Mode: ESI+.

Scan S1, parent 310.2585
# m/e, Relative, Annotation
89.0598, 100, C4H9O2+
57.0704, 69, C4H9+
133.0862, 37, C6H13O3+
293.2323, 32, C15H33O5+ (loss of NH3)
123.0807, 24, C8H11O+
195.1234, 20, C8H19O5+
95.0856, 20, C7H11+
121.1015, 14, C9H13+
275.2006, 13, 
107.0856, 13, C8H11+
81.0701, 13, C6H9+
109.1013, 13, C8H13+
293.2113, 12, 
95.0492, 12, C6H7O+
159.0206, 12, 
69.0702, 12, C5H9+
97.0649, 12, C6H9O+
127.1121, 10, C8H15O+
177.1123, 10, 
139.0757, 10, C8H11O2+
93.0700, 9, C7H9+
133.1014, 9, C10H13+
What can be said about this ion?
Likely formula C15H32O5 ([M+NH4]+, ion C15H36NO5+). Estimated probability 0.98. Retention time: 320 s.
Possible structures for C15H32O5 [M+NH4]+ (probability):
  2-[2-[2-(2-heptoxyethoxy)ethoxy]ethoxy]ethanol, CCCCCCCOCCOCCOCCOCCO, p=0.18
  none of these, p=0.82

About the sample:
Acquired on: Q Exactive
Study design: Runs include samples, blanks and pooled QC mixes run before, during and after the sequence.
Run type: blank
Data set: Laboratory UC Berkeley Metabolomics
